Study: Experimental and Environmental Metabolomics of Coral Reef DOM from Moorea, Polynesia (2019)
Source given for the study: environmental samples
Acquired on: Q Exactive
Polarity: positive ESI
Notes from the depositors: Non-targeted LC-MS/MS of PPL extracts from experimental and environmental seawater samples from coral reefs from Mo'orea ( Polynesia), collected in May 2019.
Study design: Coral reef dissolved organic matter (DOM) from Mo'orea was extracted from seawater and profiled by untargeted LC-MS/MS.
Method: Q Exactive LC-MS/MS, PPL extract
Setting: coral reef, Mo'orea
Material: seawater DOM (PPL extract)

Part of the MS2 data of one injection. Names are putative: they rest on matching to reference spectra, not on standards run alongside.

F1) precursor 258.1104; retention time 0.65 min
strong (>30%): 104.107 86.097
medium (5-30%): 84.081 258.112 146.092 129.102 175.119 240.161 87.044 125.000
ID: The ion is C8H21NO6P+.
Fragment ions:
- 258.112 = C8H21NO6P+ precursor
- 125.000 = C2H6O4P+ loss of C6H15NO2
- 104.107 = C5H14NO+ loss of C3H7O5P
- 87.044 = C4H7O2+ loss of C4H14NO4P
- 86.097 = C5H12N+ loss of C3H9O6P
- 84.081 = C5H10N+ loss of C3H11O6P

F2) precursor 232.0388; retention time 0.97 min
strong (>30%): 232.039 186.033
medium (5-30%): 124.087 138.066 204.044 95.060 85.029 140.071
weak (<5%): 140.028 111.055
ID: C7H10N3O4S+; most likely C7H9N3O4S as [M+H]+. No structure assigned.
Fragment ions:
- 232.039 = C7H10N3O4S+ precursor
- 204.044 = C6H10N3O3S+ loss of CO
- 186.033 = C6H8N3O2S+ loss of CH2O2
- 140.028 = C5H6N3S+ loss of C2H4O4
- 138.066 = C6H8N3O+ loss of CH2O3S
- 124.087 = C6H10N3+ loss of CO4S
- 111.055 = C5H7N2O+ loss of C2H3NO3S
- 95.060 = C5H7N2+ loss of C2H3NO4S
- 85.029 = C4H5O2+ loss of C3H5N3O2S

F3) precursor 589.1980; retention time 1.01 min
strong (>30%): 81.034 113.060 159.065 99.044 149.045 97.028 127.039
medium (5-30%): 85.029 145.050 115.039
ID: Tentative composition C22H37O18+.
Fragment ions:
- 159.065 = C7H11O4+
- 149.045 = C5H9O5+
- 145.050 = C6H9O4+
- 127.039 = C6H7O3+
- 115.039 = C5H7O3+
- 113.060 = C6H9O2+
- 99.044 = C5H7O2+
- 97.028 = C5H5O2+
- 85.029 = C4H5O2+
- 81.034 = C5H5O+

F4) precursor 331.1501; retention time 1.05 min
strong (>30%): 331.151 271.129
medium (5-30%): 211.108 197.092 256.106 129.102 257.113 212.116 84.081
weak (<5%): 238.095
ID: C14H23N2O7+; most likely C14H22N2O7 as [M+H]+. No structure assigned.
Fragment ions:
- 331.151 = C14H23N2O7+ precursor
- 271.129 = C12H19N2O5+ loss of C2H4O2
- 257.113 = C11H17N2O5+ loss of C3H6O2
- 256.106 = C11H16N2O5+•
- 212.116 = C10H16N2O3+•
- 211.108 = C10H15N2O3+ loss of C4H8O4
- 197.092 = C9H13N2O3+ loss of C5H10O4
- 129.102 = C6H13N2O+
- 84.081 = C5H10N+

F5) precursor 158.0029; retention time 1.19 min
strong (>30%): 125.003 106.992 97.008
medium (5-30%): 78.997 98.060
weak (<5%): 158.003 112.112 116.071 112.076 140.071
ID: Not annotated.

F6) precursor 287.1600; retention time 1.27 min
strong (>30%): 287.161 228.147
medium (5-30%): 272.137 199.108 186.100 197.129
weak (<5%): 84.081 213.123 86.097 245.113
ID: C13H23N2O5+; most likely C13H22N2O5 as [M+H]+. No structure assigned. Likely class: Carboxylic acids and derivatives.
Fragment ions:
- 287.161 = C13H23N2O5+ precursor
- 272.137 = C12H20N2O5+•
- 245.113 = C10H17N2O5+ loss of C3H6
- 213.123 = C10H17N2O3+ loss of C3H6O2
- 199.108 = C9H15N2O3+ loss of C4H8O2
- 197.129 = C10H17N2O2+ loss of C3H6O3
- 86.097 = C5H12N+
- 84.081 = C5H10N+
Candidates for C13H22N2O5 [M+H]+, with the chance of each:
- 12% CCCNC1=C(OC)C(=NCC(=O)O)CC(O)(CO)C1
- 8% COC1=C(NC(C)C)CC(O)(CO)CC1=NCC(=O)O (in silico)
- 4% CCN=C1CC(O)(CO)CC(NC(C)C(=O)O)=C1OC
- 4% COC1=C(NC(C(=O)O)C(C)C)CC(O)(CO)CC1=N (in silico)
- 72% none of these

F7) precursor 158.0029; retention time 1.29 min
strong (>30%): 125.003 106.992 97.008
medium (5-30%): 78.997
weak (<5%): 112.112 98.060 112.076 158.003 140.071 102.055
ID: No confident match or formula.

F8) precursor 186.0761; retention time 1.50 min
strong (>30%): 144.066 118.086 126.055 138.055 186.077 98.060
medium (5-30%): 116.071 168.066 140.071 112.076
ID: The ion is C8H12NO4+.
Fragment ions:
- 186.077 = C8H12NO4+ precursor
- 168.066 = C8H10NO3+ loss of H2O
- 144.066 = C6H10NO3+ loss of C2H2O
- 140.071 = C7H10NO2+ loss of CH2O2
- 138.055 = C7H8NO2+ loss of CH4O2
- 126.055 = C6H8NO2+ loss of C2H4O2
- 116.071 = C5H10NO2+ loss of C3H2O2
- 112.076 = C6H10NO+ loss of C2H2O3
- 98.060 = C5H8NO+ loss of C3H4O3

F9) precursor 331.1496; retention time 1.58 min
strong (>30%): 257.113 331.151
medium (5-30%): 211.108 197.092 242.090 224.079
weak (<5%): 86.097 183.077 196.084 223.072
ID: C14H23N2O7+; most likely C14H22N2O7 as [M+H]+. No structure assigned. Likely class: Carboxylic acids and derivatives.
Fragment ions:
- 331.151 = C14H23N2O7+ precursor
- 257.113 = C11H17N2O5+ loss of C3H6O2
- 211.108 = C10H15N2O3+ loss of C4H8O4
- 197.092 = C9H13N2O3+ loss of C5H10O4
- 86.097 = C5H12N+

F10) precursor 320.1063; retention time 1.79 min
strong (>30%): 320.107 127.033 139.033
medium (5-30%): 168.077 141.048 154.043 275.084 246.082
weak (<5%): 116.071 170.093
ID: C15H18N3O3S+; most likely C15H17N3O3S as [M+H]+. No structure assigned.
Fragment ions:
- 320.107 = C15H18N3O3S+ precursor
- 170.093 = C7H12N3O2+ loss of C8H6OS
- 168.077 = C7H10N3O2+ loss of C8H8OS
- 154.043 = C6H8N3S+ loss of C9H10O3
- 141.048 = C6H9N2S+ loss of C9H9NO3
- 139.033 = C6H7N2S+ loss of C9H11NO3
- 127.033 = C5H7N2S+ loss of C10H11NO3
- 116.071 = C5H10NO2+

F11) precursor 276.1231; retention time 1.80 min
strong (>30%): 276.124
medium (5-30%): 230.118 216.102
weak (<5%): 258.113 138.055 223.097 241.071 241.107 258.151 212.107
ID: The ion is C15H18NO4+.
Fragment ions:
- 276.124 = C15H18NO4+ precursor
- 258.113 = C15H16NO3+ loss of H2O
- 230.118 = C14H16NO2+ loss of CH2O2
- 223.097 = C12H15O4+ loss of C3H3N
- 216.102 = C13H14NO2+ loss of C2H4O2
- 212.107 = C14H14NO+ loss of CH2O2 + H2O
- 138.055 = C7H8NO2+ loss of C8H10O2

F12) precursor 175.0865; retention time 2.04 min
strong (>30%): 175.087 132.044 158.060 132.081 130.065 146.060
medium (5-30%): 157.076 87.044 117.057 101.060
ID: C10H11N2O+; most likely C10H10N2O as [M+H]+. No structure assigned.
Fragment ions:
- 175.087 = C10H11N2O+ precursor
- 158.060 = C10H8NO+ loss of NH3
- 157.076 = C10H9N2+ loss of H2O
- 146.060 = C9H8NO+ loss of CH3N
- 132.081 = C9H10N+ loss of HNCO
- 132.044 = C8H6NO+ loss of C2H5N
- 130.065 = C9H8N+ loss of CH3NO

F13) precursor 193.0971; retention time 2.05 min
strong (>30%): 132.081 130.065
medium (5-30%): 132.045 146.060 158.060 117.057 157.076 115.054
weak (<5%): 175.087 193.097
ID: C10H13N2O2+; most likely C10H12N2O2 as [M+H]+. No structure assigned.
Fragment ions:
- 193.097 = C10H13N2O2+ precursor
- 175.087 = C10H11N2O+ loss of H2O
- 158.060 = C10H8NO+ loss of H2O + NH3
- 157.076 = C10H9N2+ loss of 2 H2O
- 146.060 = C9H8NO+ loss of CH5NO
- 132.081 = C9H10N+ loss of CH3NO2
- 132.045 = C8H6NO+ loss of C2H7NO
- 130.065 = C9H8N+ loss of CH5NO2
- 117.057 = C8H7N+•
- 115.054 = C9H7+ loss of CH6N2O2

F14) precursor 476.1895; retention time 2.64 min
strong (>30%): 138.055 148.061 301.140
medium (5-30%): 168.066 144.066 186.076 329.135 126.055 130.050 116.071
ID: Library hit: (anNAM)-Ae; C19H29N3O11; [M+H]+; CC(=O)NC1C2OCC(O2)C(O)C1OC(C)C(=O)NC(C)C(=O)NC(CCC(=O)O)C(=O)O.
Fragment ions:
- 329.135 = C14H21N2O7+ loss of C5H9NO4
- 301.140 = C13H21N2O6+ loss of C6H9NO5
- 186.076 = C8H12NO4+
- 168.066 = C8H10NO3+
- 148.061 = C5H10NO4+
- 144.066 = C6H10NO3+
- 138.055 = C7H8NO2+
- 130.050 = C5H8NO3+
- 126.055 = C6H8NO2+
- 116.071 = C5H10NO2+

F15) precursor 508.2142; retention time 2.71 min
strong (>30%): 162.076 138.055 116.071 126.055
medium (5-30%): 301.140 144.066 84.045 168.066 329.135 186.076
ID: C20H34N3O12+; most likely C20H33N3O12 as [M+H]+. No structure assigned. Likely class: Saccharolipids.
Fragment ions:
- 329.135 = C14H21N2O7+ loss of C6H13NO5
- 301.140 = C13H21N2O6+
- 186.076 = C8H12NO4+
- 168.066 = C8H10NO3+
- 162.076 = C6H12NO4+
- 144.066 = C6H10NO3+
- 138.055 = C7H8NO2+
- 126.055 = C6H8NO2+
- 116.071 = C5H10NO2+
- 84.045 = C4H6NO+
Candidates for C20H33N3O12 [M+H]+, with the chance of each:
- 19% COC(=O)CCC(NC(=O)C(C)NC(=O)C(C)OC1C(O)C(CO)OC(O)C1NC(C)=O)C(=O)O (in silico)
- 13% COC(=O)C(CCC(=O)O)NC(=O)C(C)NC(=O)C(C)OC1C(O)C(CO)OC(O)C1NC(C)=O
- 68% none of these

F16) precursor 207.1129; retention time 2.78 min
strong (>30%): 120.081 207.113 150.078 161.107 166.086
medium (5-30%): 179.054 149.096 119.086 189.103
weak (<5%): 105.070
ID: The ion is C11H15N2O2+. Likely class: Carboxylic acids and derivatives.
Fragment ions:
- 207.113 = C11H15N2O2+ precursor
- 189.103 = C11H13N2O+ loss of H2O
- 166.086 = C9H12NO2+ loss of C2H3N
- 161.107 = C10H13N2+ loss of CH2O2
- 149.096 = C10H13O+ loss of CH2N2O
- 120.081 = C8H10N+ loss of C3H5NO2
- 119.086 = C9H11+ loss of C2H4N2O2
- 105.070 = C8H9+ loss of C3H6N2O2

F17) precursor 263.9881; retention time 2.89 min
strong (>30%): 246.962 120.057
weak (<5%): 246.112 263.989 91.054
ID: Unassigned.

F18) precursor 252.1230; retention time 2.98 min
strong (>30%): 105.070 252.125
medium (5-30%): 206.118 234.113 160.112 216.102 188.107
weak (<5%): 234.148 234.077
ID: Level 2: C13H17NO4 | [M+H]+ | O=C(O)CCC(NCCc1ccccc1)C(=O)O.
Fragment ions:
- 252.125 = C13H18NO4+ precursor
- 234.113 = C13H16NO3+ loss of H2O
- 206.118 = C12H16NO2+ loss of CH2O2
- 188.107 = C12H14NO+ loss of CH2O2 + H2O
- 105.070 = C8H9+ loss of C5H9NO4

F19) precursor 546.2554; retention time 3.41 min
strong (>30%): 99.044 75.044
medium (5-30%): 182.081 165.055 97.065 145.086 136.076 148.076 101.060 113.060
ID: C25H40NO12+; most likely C25H39NO12 as [M+H]+. No structure assigned.
Fragment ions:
- 182.081 = C9H12NO3+
- 165.055 = C9H9O3+
- 148.076 = C9H10NO+
- 145.086 = C7H13O3+
- 136.076 = C8H10NO+
- 113.060 = C6H9O2+
- 101.060 = C5H9O2+
- 99.044 = C5H7O2+
- 97.065 = C6H9O+
- 75.044 = C3H7O2+

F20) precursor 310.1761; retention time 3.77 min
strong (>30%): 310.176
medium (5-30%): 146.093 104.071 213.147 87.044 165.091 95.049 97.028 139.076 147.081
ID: Tentative composition C15H24N3O4+.
Fragment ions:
- 310.176 = C15H24N3O4+ precursor
- 165.091 = C10H13O2+ loss of C5H11N3O2
- 147.081 = C10H11O+ loss of C5H13N3O3
- 146.093 = C5H12N3O2+ loss of C10H12O2
- 139.076 = C8H11O2+ loss of C7H13N3O2
- 104.071 = C4H10NO2+
- 97.028 = C5H5O2+
- 95.049 = C6H7O+
- 87.044 = C4H7O2+

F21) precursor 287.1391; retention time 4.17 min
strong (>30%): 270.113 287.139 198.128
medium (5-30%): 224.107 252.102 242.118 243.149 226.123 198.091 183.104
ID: C16H19N2O3+; most likely C16H18N2O3 as [M+H]+. No structure assigned.
Fragment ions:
- 287.139 = C16H19N2O3+ precursor
- 270.113 = C16H16NO3+ loss of NH3
- 252.102 = C16H14NO2+ loss of H2O + NH3
- 243.149 = C15H19N2O+ loss of CO2
- 242.118 = C15H16NO2+ loss of CH3NO
- 226.123 = C15H16NO+ loss of CH3NO2
- 224.107 = C15H14NO+ loss of CH5NO2
- 198.128 = C14H16N+ loss of C2H3NO3
- 198.091 = C13H12NO+ loss of C3H7NO2

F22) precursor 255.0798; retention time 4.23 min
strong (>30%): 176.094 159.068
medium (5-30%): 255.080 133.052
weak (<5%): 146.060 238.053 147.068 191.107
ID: C11H15N2O3S+; most likely C11H14N2O3S as [M+H]+. No structure assigned. Likely class: Indoles and derivatives.
Fragment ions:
- 255.080 = C11H15N2O3S+ precursor
- 176.094 = C10H12N2O+•
- 159.068 = C10H9NO+•
- 146.060 = C9H8NO+ loss of C2H7NO2S
- 133.052 = C8H7NO+•

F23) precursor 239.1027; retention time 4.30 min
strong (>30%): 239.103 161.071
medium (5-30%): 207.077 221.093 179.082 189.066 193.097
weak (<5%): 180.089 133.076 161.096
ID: C11H15N2O4+; most likely C11H14N2O4 as [M+H]+. No structure assigned.
Fragment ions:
- 239.103 = C11H15N2O4+ precursor
- 221.093 = C11H13N2O3+ loss of H2O
- 207.077 = C10H11N2O3+ loss of CH4O
- 193.097 = C10H13N2O2+ loss of CH2O2
- 189.066 = C10H9N2O2+ loss of CH6O2
- 180.089 = C9H12N2O2+•
- 179.082 = C9H11N2O2+ loss of C2H4O2
- 161.071 = C9H9N2O+ loss of C2H6O3
- 133.076 = C8H9N2+ loss of C3H6O4
Candidates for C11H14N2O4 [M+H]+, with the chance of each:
- 17% 3-[5-(3-methoxy-3-oxopropyl)pyrazin-2-yl]propanoic acid, COC(=O)CCc1cnc(CCC(=O)O)cn1
- 83% none of these

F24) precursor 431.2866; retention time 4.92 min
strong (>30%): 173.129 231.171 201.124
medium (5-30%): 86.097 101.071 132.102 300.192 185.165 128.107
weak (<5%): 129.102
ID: C20H39N4O6+; most likely C20H38N4O6 as [M+H]+. No structure assigned.
Fragment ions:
- 300.192 = C14H26N3O4+ loss of C6H13NO2
- 231.171 = C11H23N2O3+
- 201.124 = C9H17N2O3+
- 185.165 = C10H21N2O+
- 173.129 = C8H17N2O2+
- 132.102 = C6H14NO2+
- 129.102 = C6H13N2O+
- 128.107 = C7H14NO+
- 101.071 = C4H9N2O+
- 86.097 = C5H12N+
Candidates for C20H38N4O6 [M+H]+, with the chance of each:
- 8% CC(C)CC(NC(=O)C(NC(=O)C(NC(=O)C(N)C(C)O)C(C)C)C(C)C)C(=O)O (in silico)
- 6% CCC(C)C(NC(=O)C(NC(=O)C(NC(=O)C(N)C(C)O)C(C)C)C(C)C)C(=O)O (in silico)
- 86% none of these

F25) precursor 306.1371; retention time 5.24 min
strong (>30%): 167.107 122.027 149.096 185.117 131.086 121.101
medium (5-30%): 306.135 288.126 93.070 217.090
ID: C13H24NO5S+; most likely C13H23NO5S as [M+H]+. No structure assigned. Likely class: Carboxylic acids and derivatives.
Fragment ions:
- 306.135 = C13H24NO5S+ precursor
- 288.126 = C13H22NO4S+ loss of H2O
- 217.090 = C10H17O3S+ loss of C3H7NO2
- 185.117 = C10H17O3+ loss of C3H7NO2S
- 167.107 = C10H15O2+ loss of C3H9NO3S
- 149.096 = C10H13O+ loss of C3H11NO4S
- 131.086 = C10H11+ loss of C3H13NO5S
- 122.027 = C3H8NO2S+ loss of C10H16O3
- 121.101 = C9H13+ loss of C4H11NO5S
- 93.070 = C7H9+

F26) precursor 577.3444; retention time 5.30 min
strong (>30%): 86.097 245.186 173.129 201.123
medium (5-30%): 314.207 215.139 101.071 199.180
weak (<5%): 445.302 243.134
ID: C26H49N4O10+; most likely C26H48N4O10 as [M+H]+. No structure assigned.
Fragment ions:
- 445.302 = C21H41N4O6+ loss of C5H8O4
- 314.207 = C15H28N3O4+
- 245.186 = C12H25N2O3+
- 243.134 = C11H19N2O4+
- 215.139 = C10H19N2O3+
- 201.123 = C9H17N2O3+
- 199.180 = C11H23N2O+
- 173.129 = C8H17N2O2+
- 101.071 = C4H9N2O+
- 86.097 = C5H12N+

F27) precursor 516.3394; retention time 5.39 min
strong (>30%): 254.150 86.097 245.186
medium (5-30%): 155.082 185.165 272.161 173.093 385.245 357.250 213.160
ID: C24H46N5O7+; most likely C24H45N5O7 as [M+H]+. No structure assigned. Likely class: Carboxylic acids and derivatives.
Fragment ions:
- 385.245 = C18H33N4O5+ loss of C6H13NO2
- 357.250 = C17H33N4O4+ loss of C7H13NO3
- 272.161 = C12H22N3O4+
- 254.150 = C12H20N3O3+
- 245.186 = C12H25N2O3+
- 213.160 = C11H21N2O2+
- 185.165 = C10H21N2O+
- 173.093 = C7H13N2O3+
- 155.082 = C7H11N2O2+
- 86.097 = C5H12N+

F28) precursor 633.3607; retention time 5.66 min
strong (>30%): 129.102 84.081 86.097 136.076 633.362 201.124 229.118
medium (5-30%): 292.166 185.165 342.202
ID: C31H49N6O8+; most likely C31H48N6O8 as [M+H]+. No structure assigned.
Fragment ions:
- 633.362 = C31H49N6O8+ precursor
- 342.202 = C16H28N3O5+
- 292.166 = C15H22N3O3+
- 229.118 = C10H17N2O4+
- 201.124 = C9H17N2O3+
- 185.165 = C10H21N2O+
- 136.076 = C8H10NO+
- 129.102 = C6H13N2O+
- 86.097 = C5H12N+
- 84.081 = C5H10N+

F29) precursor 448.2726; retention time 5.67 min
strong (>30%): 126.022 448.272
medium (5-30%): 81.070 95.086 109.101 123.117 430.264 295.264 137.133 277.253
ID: The ion is C22H42NO6S+.
Fragment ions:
- 448.272 = C22H42NO6S+ precursor
- 295.264 = C19H35O2+ loss of C3H7NO4S
- 277.253 = C19H33O+ loss of C3H9NO5S
- 137.133 = C10H17+
- 126.022 = C2H8NO3S+
- 123.117 = C9H15+
- 109.101 = C8H13+
- 95.086 = C7H11+
- 81.070 = C6H9+

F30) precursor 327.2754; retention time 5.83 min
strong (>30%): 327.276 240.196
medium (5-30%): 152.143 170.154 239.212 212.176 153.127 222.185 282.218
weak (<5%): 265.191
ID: C17H35N4O2+; most likely C17H34N4O2 as [M+H]+. No structure assigned.
Fragment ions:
- 327.276 = C17H35N4O2+ precursor
- 282.218 = C15H28N3O2+ loss of C2H7N
- 240.196 = C14H26NO2+ loss of C3H9N3
- 239.212 = C14H27N2O+ loss of C3H8N2O
- 222.185 = C14H24NO+ loss of C3H11N3O
- 212.176 = C11H22N3O+ loss of C6H13NO
- 170.154 = C10H20NO+ loss of C7H15N3O
- 153.127 = C10H17O+ loss of C7H18N4O
- 152.143 = C10H18N+ loss of C7H17N3O2
